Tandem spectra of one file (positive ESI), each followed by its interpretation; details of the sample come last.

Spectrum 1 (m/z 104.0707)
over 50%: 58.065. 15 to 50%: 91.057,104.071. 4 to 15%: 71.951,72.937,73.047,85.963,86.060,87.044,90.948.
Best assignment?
Ion C4H10NO2+, likely [M+H]+ of C4H9NO2; structure open. Likely class: Carboxylic acids and derivatives. Confidence 1.00. It comes off at 5.8 min.
Candidates for C4H9NO2 [M+H]+, with the chance of each: 2-aminobutyric acid, CCC(N)C(=O)O (0.34) | Dimethylglycine, CN(C)CC(=O)O (0.06) | 2-hydroxy-N,N-dimethylacetamide, CN(C)C(=O)CO (0.04) | none of these (0.56)
Annotated peaks: m/z 58.065 C3H8N+ loss of CH2O2 | m/z 86.060 C4H8NO+ loss of H2O | m/z 87.044 C4H7O2+ loss of NH3 | m/z 104.071 C4H10NO2+ (precursor)

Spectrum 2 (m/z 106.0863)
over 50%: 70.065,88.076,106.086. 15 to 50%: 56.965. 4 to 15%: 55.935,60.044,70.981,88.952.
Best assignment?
C4H11NO2, seen as [M+H]+; assigned to Diethanolamine, OCCNCCO. Confidence 0.90. It comes off at 5.9 min.
Candidates for C4H11NO2 [M+H]+, with the chance of each: Diethanolamine, OCCNCCO (0.90) | none of these (0.10)
Annotated peaks: m/z 60.044 C2H6NO+ loss of C2H6O | m/z 70.065 C4H8N+ loss of 2 H2O | m/z 88.076 C4H10NO+ loss of H2O | m/z 106.086 C4H12NO2+ (precursor)

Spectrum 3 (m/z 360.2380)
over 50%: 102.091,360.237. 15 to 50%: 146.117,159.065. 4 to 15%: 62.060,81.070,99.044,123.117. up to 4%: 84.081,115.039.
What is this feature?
Ion C18H34NO6+, likely [M+H]+ of C18H33NO6; structure open. Confidence 0.98. It comes off at 5.9 min.
Candidates for C18H33NO6 [M+H]+, with the chance of each: COC(=O)CCC(=O)OC1CC(C)(C)N(OCC(C)(C)O)C(C)(C)C1 (0.04) | CC(C)(O)CON1C(C)(C)CC(OC(=O)CCCC(=O)O)CC1(C)C (0.03) | CC1(C)CC(O)CC(C)(C)N1CCOCCOC(=O)CCCC(=O)O (in silico) (0.03) | none of these (0.90)
Annotated peaks: m/z 62.060 C2H8NO+ | m/z 81.070 C6H9+ | m/z 84.081 C5H10N+ | m/z 99.044 C5H7O2+ | m/z 102.091 C5H12NO+ | m/z 115.039 C5H7O3+ | m/z 123.117 C9H15+ | m/z 146.117 C7H16NO2+ | m/z 159.065 C7H11O4+ | m/z 360.237 C18H34NO6+ (precursor)

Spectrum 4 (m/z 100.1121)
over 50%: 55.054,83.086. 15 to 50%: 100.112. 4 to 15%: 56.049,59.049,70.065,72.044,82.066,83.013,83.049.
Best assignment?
Composition C6H14N+; not identified further. Likely class: Organonitrogen compounds. Confidence 1.00. It comes off at 5.9 min.
Annotated peaks: m/z 55.054 C4H7+ loss of C2H7N | m/z 56.049 C3H6N+ loss of C3H8 | m/z 70.065 C4H8N+ loss of C2H6 | m/z 83.086 C6H11+ loss of NH3 | m/z 100.112 C6H14N+ (precursor)

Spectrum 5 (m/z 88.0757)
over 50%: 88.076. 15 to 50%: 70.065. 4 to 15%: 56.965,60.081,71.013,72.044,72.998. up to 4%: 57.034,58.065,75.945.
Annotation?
Ion C4H10NO+, likely [M+H]+ of C4H9NO; structure open. Confidence 0.99. It comes off at 5.9 min.
Candidates for C4H9NO [M+H]+, with the chance of each: Dimethylacetamide, CC(=O)N(C)C (0.31) | Isobutyramide, CC(C)C(N)=O (0.06) | none of these (0.63)
Annotated peaks: m/z 57.034 C3H5O+ loss of CH5N | m/z 58.065 C3H8N+ loss of CH2O | m/z 60.081 C3H10N+ loss of CO | m/z 70.065 C4H8N+ loss of H2O | m/z 72.044 C3H6NO+ loss of CH4 | m/z 88.076 C4H10NO+ (precursor)

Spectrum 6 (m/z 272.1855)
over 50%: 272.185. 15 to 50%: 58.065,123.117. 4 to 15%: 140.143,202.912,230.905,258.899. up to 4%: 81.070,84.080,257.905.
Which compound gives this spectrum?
Ion C14H26NO4+, likely [M+H]+ of C14H25NO4; structure open. Confidence 0.99. It comes off at 5.9 min.
Candidates for C14H25NO4 [M+H]+, with the chance of each: COC(=O)CCC(=O)OC1CC(C)(C)NC(C)(C)C1 (0.34) | CC1(C)CC(OC(=O)CCCC(=O)O)CC(C)(C)N1 (0.28) | CC(CC(=O)OC1CC(C)(C)NC(C)(C)C1)C(=O)O (0.04) | none of these (0.34)
Annotated peaks: m/z 58.065 C3H8N+ | m/z 81.070 C6H9+ loss of C8H17NO4 | m/z 84.080 C5H10N+ loss of C9H16O4 | m/z 123.117 C9H15+ loss of C5H11NO4 | m/z 140.143 C9H18N+ loss of C5H8O4 | m/z 272.185 C14H26NO4+ (precursor)

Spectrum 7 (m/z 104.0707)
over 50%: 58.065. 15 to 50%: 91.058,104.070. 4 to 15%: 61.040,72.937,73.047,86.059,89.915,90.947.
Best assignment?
Ion C4H10NO2+, likely [M+H]+ of C4H9NO2; structure open. Likely class: Carboxylic acids and derivatives. Confidence 0.99. It comes off at 5.9 min.
Candidates for C4H9NO2 [M+H]+, with the chance of each: 2-aminobutyric acid, CCC(N)C(=O)O (0.34) | Dimethylglycine, CN(C)CC(=O)O (0.06) | 2-hydroxy-N,N-dimethylacetamide, CN(C)C(=O)CO (0.04) | none of these (0.56)
Annotated peaks: m/z 58.065 C3H8N+ loss of CH2O2 | m/z 86.059 C4H8NO+ loss of H2O | m/z 104.070 C4H10NO2+ (precursor)

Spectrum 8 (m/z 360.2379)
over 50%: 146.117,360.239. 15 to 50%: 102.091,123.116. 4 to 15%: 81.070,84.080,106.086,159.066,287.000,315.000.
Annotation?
Ion C18H34NO6+, likely [M+H]+ of C18H33NO6; structure open. Confidence 0.96. It comes off at 5.9 min.
Candidates for C18H33NO6 [M+H]+, with the chance of each: COC(=O)CCC(=O)OC1CC(C)(C)N(OCC(C)(C)O)C(C)(C)C1 (0.04) | CC(C)(O)CON1C(C)(C)CC(OC(=O)CCCC(=O)O)CC1(C)C (0.03) | CC1(C)CC(O)CC(C)(C)N1CCOCCOC(=O)CCCC(=O)O (in silico) (0.03) | none of these (0.90)
Annotated peaks: m/z 81.070 C6H9+ | m/z 84.080 C5H10N+ | m/z 102.091 C5H12NO+ | m/z 106.086 C4H12NO2+ | m/z 123.116 C9H15+ | m/z 146.117 C7H16NO2+ | m/z 159.066 C7H11O4+ | m/z 360.239 C18H34NO6+ (precursor)

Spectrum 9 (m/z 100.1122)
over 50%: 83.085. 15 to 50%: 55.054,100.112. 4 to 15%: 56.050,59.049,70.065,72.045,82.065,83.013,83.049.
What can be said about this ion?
Composition C6H14N+; not identified further. Likely class: Organonitrogen compounds. Confidence 1.00. It comes off at 6.0 min.
Annotated peaks: m/z 55.054 C4H7+ loss of C2H7N | m/z 56.050 C3H6N+ loss of C3H8 | m/z 70.065 C4H8N+ loss of C2H6 | m/z 83.085 C6H11+ loss of NH3 | m/z 100.112 C6H14N+ (precursor)

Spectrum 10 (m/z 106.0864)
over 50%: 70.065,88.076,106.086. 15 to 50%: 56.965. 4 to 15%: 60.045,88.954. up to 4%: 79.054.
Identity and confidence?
C4H11NO2, seen as [M+H]+; assigned to Diethanolamine, OCCNCCO. Likely class: Organonitrogen compounds. Confidence 0.91. It comes off at 6.0 min.
Candidates for C4H11NO2 [M+H]+, with the chance of each: Diethanolamine, OCCNCCO (0.91) | none of these (0.09)
Annotated peaks: m/z 60.045 C2H6NO+ loss of C2H6O | m/z 70.065 C4H8N+ loss of 2 H2O | m/z 88.076 C4H10NO+ loss of H2O | m/z 106.086 C4H12NO2+ (precursor)

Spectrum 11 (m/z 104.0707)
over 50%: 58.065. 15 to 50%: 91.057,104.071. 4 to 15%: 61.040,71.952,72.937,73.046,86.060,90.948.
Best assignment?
Ion C4H10NO2+, likely [M+H]+ of C4H9NO2; structure open. Likely class: Carboxylic acids and derivatives. Confidence 1.00. It comes off at 6.0 min.
Candidates for C4H9NO2 [M+H]+, with the chance of each: 2-aminobutyric acid, CCC(N)C(=O)O (0.34) | Dimethylglycine, CN(C)CC(=O)O (0.06) | 2-hydroxy-N,N-dimethylacetamide, CN(C)C(=O)CO (0.04) | none of these (0.56)
Annotated peaks: m/z 58.065 C3H8N+ loss of CH2O2 | m/z 86.060 C4H8NO+ loss of H2O | m/z 104.071 C4H10NO2+ (precursor)

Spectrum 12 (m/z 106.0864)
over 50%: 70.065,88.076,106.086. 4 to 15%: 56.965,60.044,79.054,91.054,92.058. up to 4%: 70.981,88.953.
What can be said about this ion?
C4H11NO2, seen as [M+H]+; assigned to Diethanolamine, OCCNCCO. Confidence 0.90. It comes off at 6.1 min.
Candidates for C4H11NO2 [M+H]+, with the chance of each: Diethanolamine, OCCNCCO (0.90) | none of these (0.10)
Annotated peaks: m/z 60.044 C2H6NO+ loss of C2H6O | m/z 70.065 C4H8N+ loss of 2 H2O | m/z 88.076 C4H10NO+ loss of H2O | m/z 106.086 C4H12NO2+ (precursor)

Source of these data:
Organism or sample type: Mus musculus
Mass spectrometer: Q Exactive HF
This injection: material: pancreatic islets
Title: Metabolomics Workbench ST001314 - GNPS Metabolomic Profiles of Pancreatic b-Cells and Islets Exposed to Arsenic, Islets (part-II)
